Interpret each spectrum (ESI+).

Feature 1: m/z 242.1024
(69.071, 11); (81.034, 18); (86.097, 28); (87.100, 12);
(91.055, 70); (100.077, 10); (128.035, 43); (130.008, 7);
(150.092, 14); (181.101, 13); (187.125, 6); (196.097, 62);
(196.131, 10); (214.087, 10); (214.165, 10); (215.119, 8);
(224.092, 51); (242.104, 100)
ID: C11H16NO5+; most likely C11H15NO5 as [M+H]+. No structure assigned. Retention 8.6 min.
Annotated peaks: 69.071 = C5H9+; 81.034 = C5H5O+; 86.097 = C5H12N+; 91.055 = C7H7+; 100.077 = C5H10NO+; 128.035 = C5H6NO3+; 150.092 = C9H12NO+ (loss of C2H4O4); 196.097 = C10H14NO3+ (loss of CH2O2); 224.092 = C11H14NO4+ (loss of H2O); 242.104 = precursor

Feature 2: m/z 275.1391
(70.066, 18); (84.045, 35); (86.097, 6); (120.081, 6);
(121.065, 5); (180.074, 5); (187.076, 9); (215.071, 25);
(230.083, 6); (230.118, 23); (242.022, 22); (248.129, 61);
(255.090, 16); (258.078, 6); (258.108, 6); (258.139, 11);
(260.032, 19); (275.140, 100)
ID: Best ion formula, uncertain: C15H19N2O3+. Retention 8.6 min.
Annotated peaks: 70.066 = C4H8N+; 84.045 = C4H6NO+; 86.097 = C5H12N+; 120.081 = C8H10N+; 121.065 = C8H9O+; 187.076 = C12H11O2+ (loss of C3H8N2O); 215.071 = C13H11O3+ (loss of C2H8N2); 230.118 = C14H16NO2+ (loss of CH3NO); 248.129 = C14H18NO3+ (loss of HCN); 275.140 = precursor

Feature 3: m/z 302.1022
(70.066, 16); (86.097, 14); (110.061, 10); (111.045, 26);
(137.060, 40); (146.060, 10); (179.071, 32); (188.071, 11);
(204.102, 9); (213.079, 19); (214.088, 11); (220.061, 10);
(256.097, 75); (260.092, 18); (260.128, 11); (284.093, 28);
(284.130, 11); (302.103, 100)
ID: Composition C16H16NO5+; not identified further. Retention 8.7 min.
Annotated peaks: 70.066 = C4H8N+; 110.061 = C6H8NO+; 111.045 = C6H7O2+; 137.060 = C8H9O2+; 146.060 = C9H8NO+; 179.071 = C10H11O3+; 188.071 = C11H10NO2+; 204.102 = C12H14NO2+ (loss of C4H2O3); 213.079 = C13H11NO2+•; 220.061 = C11H10NO4+ (loss of C5H6O); 256.097 = C15H14NO3+ (loss of CH2O2); 260.092 = C14H14NO4+ (loss of C2H2O); 284.093 = C16H14NO4+ (loss of H2O); 302.103 = precursor

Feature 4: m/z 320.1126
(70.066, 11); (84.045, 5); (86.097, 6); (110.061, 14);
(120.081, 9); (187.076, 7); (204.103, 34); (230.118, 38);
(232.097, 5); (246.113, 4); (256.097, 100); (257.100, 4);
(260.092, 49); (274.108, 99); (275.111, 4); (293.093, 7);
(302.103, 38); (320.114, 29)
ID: Composition C16H18NO6+; not identified further. Retention 8.7 min.
Annotated peaks: 70.066 = C4H8N+; 84.045 = C4H6NO+; 86.097 = C5H12N+; 110.061 = C6H8NO+; 120.081 = C8H10N+; 187.076 = C12H11O2+; 204.103 = C12H14NO2+; 230.118 = C14H16NO2+ (loss of C2H2O4); 232.097 = C13H14NO3+ (loss of C3H4O3); 246.113 = C14H16NO3+ (loss of C2H2O3); 256.097 = C15H14NO3+ (loss of CH2O2 + H2O); 260.092 = C14H14NO4+ (loss of C2H4O2); 274.108 = C15H16NO4+ (loss of CH2O2); 302.103 = C16H16NO5+ (loss of H2O); 320.114 = precursor

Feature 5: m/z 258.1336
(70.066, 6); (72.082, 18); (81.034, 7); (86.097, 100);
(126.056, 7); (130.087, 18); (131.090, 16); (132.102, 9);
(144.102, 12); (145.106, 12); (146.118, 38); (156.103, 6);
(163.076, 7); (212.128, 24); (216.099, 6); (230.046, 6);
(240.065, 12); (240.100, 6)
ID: C12H20NO5+; most likely C12H19NO5 as [M+H]+. No structure assigned. Likely class: Carboxylic acids and derivatives. Retention 8.7 min.
Annotated peaks: 70.066 = C4H8N+; 72.082 = C4H10N+; 81.034 = C5H5O+; 86.097 = C5H12N+; 126.056 = C6H8NO2+; 130.087 = C6H12NO2+; 132.102 = C6H14NO2+; 144.102 = C7H14NO2+; 146.118 = C7H16NO2+; 156.103 = C8H14NO2+; 163.076 = C10H11O2+ (loss of C2H9NO3); 212.128 = C11H18NO3+ (loss of CH2O2)

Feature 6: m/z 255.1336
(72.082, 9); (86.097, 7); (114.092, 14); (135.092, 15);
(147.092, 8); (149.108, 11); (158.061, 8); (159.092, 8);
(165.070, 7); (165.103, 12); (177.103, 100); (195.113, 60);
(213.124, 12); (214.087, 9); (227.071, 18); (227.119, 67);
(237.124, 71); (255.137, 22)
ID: C12H19N2O4+; most likely C12H18N2O4 as [M+H]+. No structure assigned. Retention 8.8 min.
Annotated peaks: 72.082 = C4H10N+; 86.097 = C5H12N+; 114.092 = C6H12NO+; 135.092 = C8H11N2+; 147.092 = C9H11N2+; 149.108 = C9H13N2+; 158.061 = C10H8NO+ (loss of C2H11NO3); 159.092 = C10H11N2+ (loss of C2H8O4); 165.103 = C9H13N2O+ (loss of C3H6O3); 177.103 = C10H13N2O+ (loss of C2H6O3); 195.113 = C10H15N2O2+ (loss of C2H4O2); 213.124 = C10H17N2O3+ (loss of C2H2O); 237.124 = C12H17N2O3+ (loss of H2O); 255.137 = precursor

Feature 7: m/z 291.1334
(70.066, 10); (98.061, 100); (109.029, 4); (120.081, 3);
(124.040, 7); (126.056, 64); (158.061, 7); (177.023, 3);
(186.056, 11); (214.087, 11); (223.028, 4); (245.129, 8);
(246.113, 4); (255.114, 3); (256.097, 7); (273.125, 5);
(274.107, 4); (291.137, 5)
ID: C15H19N2O4+; most likely C15H18N2O4 as [M+H]+. No structure assigned. Retention 8.8 min.
Possible structures for C15H18N2O4 [M+H]+ (probability): O=CN1CCCC1C(=O)NC(Cc1ccccc1)C(=O)O (in silico) 0.19; O=C(CN1CCCC1=O)NC(Cc1ccccc1)C(=O)O 0.14; none of these 0.67
Annotated peaks: 70.066 = C4H8N+; 98.061 = C5H8NO+; 109.029 = C6H5O2+; 124.040 = C6H6NO2+; 126.056 = C6H8NO2+; 158.061 = C10H8NO+; 186.056 = C11H8NO2+; 214.087 = C13H12NO2+ (loss of C2H7NO2); 245.129 = C14H17N2O2+ (loss of CH2O2); 256.097 = C15H14NO3+ (loss of H2O + NH3); 273.125 = C15H17N2O3+ (loss of H2O); 291.137 = precursor

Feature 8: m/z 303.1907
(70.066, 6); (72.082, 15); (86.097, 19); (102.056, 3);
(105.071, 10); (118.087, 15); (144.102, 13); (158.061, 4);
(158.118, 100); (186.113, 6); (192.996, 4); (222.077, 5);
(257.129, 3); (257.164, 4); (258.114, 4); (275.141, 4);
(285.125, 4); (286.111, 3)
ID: C14H27N2O5+; most likely C14H26N2O5 as [M+H]+. No structure assigned. Retention 8.8 min.
Annotated peaks: 70.066 = C4H8N+; 72.082 = C4H10N+; 86.097 = C5H12N+; 105.071 = C8H9+; 118.087 = C5H12NO2+; 144.102 = C7H14NO2+; 158.118 = C8H16NO2+; 186.113 = C9H16NO3+

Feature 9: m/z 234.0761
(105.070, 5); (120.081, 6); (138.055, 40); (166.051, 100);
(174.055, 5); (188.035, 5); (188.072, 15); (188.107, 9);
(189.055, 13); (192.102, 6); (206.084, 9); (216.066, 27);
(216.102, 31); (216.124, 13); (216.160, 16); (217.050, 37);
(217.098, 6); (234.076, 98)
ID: Composition C12H12NO4+; not identified further. Retention 8.8 min.
Annotated peaks: 105.070 = C8H9+; 120.081 = C8H10N+; 138.055 = C7H8NO2+ (loss of C5H4O2); 166.051 = C8H8NO3+ (loss of C4H4O); 174.055 = C10H8NO2+ (loss of C2H4O2); 188.035 = C10H6NO3+ (loss of C2H6O); 188.072 = C11H10NO2+ (loss of CH2O2); 189.055 = C11H9O3+ (loss of CH3NO); 216.066 = C12H10NO3+ (loss of H2O); 217.050 = C12H9O4+ (loss of NH3); 234.076 = precursor

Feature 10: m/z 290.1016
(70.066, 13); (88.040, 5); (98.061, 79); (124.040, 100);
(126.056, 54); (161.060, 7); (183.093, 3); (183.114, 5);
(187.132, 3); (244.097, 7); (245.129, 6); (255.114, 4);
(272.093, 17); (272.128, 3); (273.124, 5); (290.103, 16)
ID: Best ion formula, uncertain: C15H16NO5+. Retention 8.8 min.
Annotated peaks: 70.066 = C4H8N+; 88.040 = C3H6NO2+; 98.061 = C5H8NO+; 124.040 = C6H6NO2+; 126.056 = C6H8NO2+; 161.060 = C10H9O2+; 244.097 = C14H14NO3+ (loss of CH2O2); 272.093 = C15H14NO4+ (loss of H2O); 290.103 = precursor

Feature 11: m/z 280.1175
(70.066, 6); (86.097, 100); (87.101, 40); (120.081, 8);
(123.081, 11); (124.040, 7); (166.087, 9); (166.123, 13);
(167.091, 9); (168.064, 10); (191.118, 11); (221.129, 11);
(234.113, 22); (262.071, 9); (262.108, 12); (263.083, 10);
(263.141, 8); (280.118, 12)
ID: C14H18NO5+; most likely C14H17NO5 as [M+H]+. No structure assigned. Retention 8.9 min.
Annotated peaks: 70.066 = C4H8N+; 86.097 = C5H12N+; 120.081 = C8H10N+; 123.081 = C8H11O+; 124.040 = C6H6NO2+; 166.087 = C9H12NO2+; 166.123 = C10H16NO+; 234.113 = C13H16NO3+ (loss of CH2O2); 262.108 = C14H16NO4+ (loss of H2O); 280.118 = precursor

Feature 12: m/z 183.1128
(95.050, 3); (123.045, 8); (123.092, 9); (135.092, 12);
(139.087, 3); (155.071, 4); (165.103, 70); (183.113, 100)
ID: Composition C9H15N2O2+; not identified further. May be an in-source fragment. Retention 8.9 min.
Annotated peaks: 123.045 = C7H7O2+ (loss of C2H8N2); 123.092 = C7H11N2+ (loss of C2H4O2); 135.092 = C8H11N2+ (loss of CH4O2); 139.087 = C7H11N2O+ (loss of C2H4O); 165.103 = C9H13N2O+ (loss of H2O); 183.113 = precursor

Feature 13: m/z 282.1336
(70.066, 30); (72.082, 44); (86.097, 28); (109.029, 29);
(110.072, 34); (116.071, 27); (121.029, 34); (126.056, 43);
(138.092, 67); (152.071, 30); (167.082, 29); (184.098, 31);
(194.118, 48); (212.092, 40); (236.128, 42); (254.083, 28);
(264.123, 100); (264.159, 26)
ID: Best ion formula, uncertain: C14H20NO5+. Retention 8.9 min.
Annotated peaks: 70.066 = C4H8N+; 72.082 = C4H10N+; 86.097 = C5H12N+; 109.029 = C6H5O2+; 116.071 = C5H10NO2+; 121.029 = C7H5O2+; 126.056 = C6H8NO2+; 138.092 = C8H12NO+; 152.071 = C8H10NO2+; 184.098 = C9H14NO3+ (loss of C5H6O2); 194.118 = C11H16NO2+ (loss of C3H4O3); 212.092 = C10H14NO4+ (loss of C4H6O); 264.123 = C14H18NO4+ (loss of H2O)

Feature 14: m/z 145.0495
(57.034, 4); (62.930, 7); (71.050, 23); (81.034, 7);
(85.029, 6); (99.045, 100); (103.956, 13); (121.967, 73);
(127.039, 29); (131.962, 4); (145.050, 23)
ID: Composition C6H9O4+; not identified further. Retention 8.9 min.
Annotated peaks: 71.050 = C4H7O+ (loss of C2H2O3); 81.034 = C5H5O+ (loss of CH2O2 + H2O); 85.029 = C4H5O2+ (loss of C2H4O2); 99.045 = C5H7O2+ (loss of CH2O2); 127.039 = C6H7O3+ (loss of H2O); 145.050 = precursor

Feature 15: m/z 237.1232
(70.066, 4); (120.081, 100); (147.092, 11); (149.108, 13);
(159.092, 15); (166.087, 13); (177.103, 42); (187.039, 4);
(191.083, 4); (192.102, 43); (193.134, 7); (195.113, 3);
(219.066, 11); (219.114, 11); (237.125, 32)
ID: Composition C12H17N2O3+; not identified further. Retention 8.9 min.
Annotated peaks: 70.066 = C4H8N+; 120.081 = C8H10N+; 147.092 = C9H11N2+ (loss of C3H6O3); 149.108 = C9H13N2+ (loss of C3H4O3); 159.092 = C10H11N2+ (loss of C2H6O3); 166.087 = C9H12NO2+ (loss of C3H5NO); 177.103 = C10H13N2O+ (loss of C2H4O2); 191.083 = C10H11N2O2+ (loss of C2H6O); 192.102 = C11H14NO2+ (loss of CH3NO); 193.134 = C11H17N2O+ (loss of CO2); 219.114 = C12H15N2O2+ (loss of H2O); 237.125 = precursor

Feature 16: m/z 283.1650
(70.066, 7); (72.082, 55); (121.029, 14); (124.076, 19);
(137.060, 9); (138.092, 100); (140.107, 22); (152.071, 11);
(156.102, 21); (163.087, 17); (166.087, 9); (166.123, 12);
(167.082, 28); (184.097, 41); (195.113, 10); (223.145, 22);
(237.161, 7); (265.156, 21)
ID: Composition C14H23N2O4+; not identified further. Likely class: Carboxylic acids and derivatives. Retention 8.9 min.
Annotated peaks: 70.066 = C4H8N+; 72.082 = C4H10N+; 121.029 = C7H5O2+; 124.076 = C7H10NO+; 137.060 = C8H9O2+; 138.092 = C8H12NO+; 140.107 = C8H14NO+; 152.071 = C8H10NO2+; 156.102 = C8H14NO2+; 163.087 = C9H11N2O+; 166.087 = C9H12NO2+; 166.123 = C10H16NO+; 167.082 = C8H11N2O2+; 184.097 = C9H14NO3+ (loss of C5H9NO); 195.113 = C10H15N2O2+ (loss of C4H8O2); 223.145 = C12H19N2O2+ (loss of C2H4O2); 237.161 = C13H21N2O2+ (loss of CH2O2); 265.156 = C14H21N2O3+ (loss of H2O)

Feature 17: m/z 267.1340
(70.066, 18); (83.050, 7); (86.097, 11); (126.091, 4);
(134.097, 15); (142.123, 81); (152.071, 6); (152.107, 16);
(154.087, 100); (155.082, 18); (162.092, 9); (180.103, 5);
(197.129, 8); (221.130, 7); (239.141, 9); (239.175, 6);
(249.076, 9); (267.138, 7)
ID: Composition C13H19N2O4+; not identified further. Retention 8.9 min.
Annotated peaks: 70.066 = C4H8N+; 83.050 = C5H7O+; 86.097 = C5H12N+; 126.091 = C7H12NO+; 134.097 = C9H12N+; 142.123 = C8H16NO+; 152.071 = C8H10NO2+; 152.107 = C9H14NO+; 154.087 = C8H12NO2+; 155.082 = C7H11N2O2+; 162.092 = C10H12NO+; 180.103 = C10H14NO2+ (loss of C3H5NO2); 197.129 = C10H17N2O2+ (loss of C3H2O2); 221.130 = C12H17N2O2+ (loss of CH2O2); 239.141 = C12H19N2O3+ (loss of CO); 267.138 = precursor

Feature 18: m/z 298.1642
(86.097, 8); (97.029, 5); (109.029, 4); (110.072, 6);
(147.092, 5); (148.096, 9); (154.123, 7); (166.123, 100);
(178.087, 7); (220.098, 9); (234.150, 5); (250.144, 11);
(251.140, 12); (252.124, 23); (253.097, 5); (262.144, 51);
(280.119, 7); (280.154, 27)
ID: C15H24NO5+; most likely C15H23NO5 as [M+H]+. No structure assigned. Retention 8.9 min.
Annotated peaks: 86.097 = C5H12N+; 97.029 = C5H5O2+; 109.029 = C6H5O2+; 154.123 = C9H16NO+; 166.123 = C10H16NO+; 178.087 = C10H12NO2+; 220.098 = C12H14NO3+ (loss of C3H10O2); 234.150 = C14H20NO2+ (loss of CH2O2 + H2O); 250.144 = C14H20NO3+ (loss of CH4O2); 252.124 = C13H18NO4+ (loss of C2H6O); 262.144 = C15H20NO3+ (loss of 2 H2O)

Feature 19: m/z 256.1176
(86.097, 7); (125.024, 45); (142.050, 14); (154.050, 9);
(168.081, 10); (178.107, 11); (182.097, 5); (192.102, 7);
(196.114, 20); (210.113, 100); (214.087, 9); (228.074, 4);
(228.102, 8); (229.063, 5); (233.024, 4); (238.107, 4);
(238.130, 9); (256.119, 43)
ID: C12H18NO5+; most likely C12H17NO5 as [M+H]+. No structure assigned. Retention 8.9 min.
Annotated peaks: 86.097 = C5H12N+; 125.024 = C6H5O3+; 142.050 = C6H8NO3+; 154.050 = C7H8NO3+; 192.102 = C11H14NO2+ (loss of CH2O2 + H2O); 210.113 = C11H16NO3+ (loss of CH2O2); 256.119 = precursor

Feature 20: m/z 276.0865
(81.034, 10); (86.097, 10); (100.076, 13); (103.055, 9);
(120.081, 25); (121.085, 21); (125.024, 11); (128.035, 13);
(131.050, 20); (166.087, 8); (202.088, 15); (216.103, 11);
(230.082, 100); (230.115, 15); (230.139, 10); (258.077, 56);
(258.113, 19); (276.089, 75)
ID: C14H14NO5+; most likely C14H13NO5 as [M+H]+. No structure assigned. Retention 9.0 min.
Annotated peaks: 81.034 = C5H5O+; 103.055 = C8H7+; 120.081 = C8H10N+; 125.024 = C6H5O3+; 128.035 = C5H6NO3+; 131.050 = C9H7O+; 202.088 = C12H12NO2+ (loss of C2H2O3); 230.082 = C13H12NO3+ (loss of CH2O2); 258.077 = C14H12NO4+ (loss of H2O); 276.089 = precursor

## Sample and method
Source given for the study: cereal vinegar sediment (food)
Instrument: Q Exactive HF-X
Sample metadata: method: positive mode, HSS T3, Q Exactive HF-X; material: cereal vinegar sediment; extract: 80% methanol
Study: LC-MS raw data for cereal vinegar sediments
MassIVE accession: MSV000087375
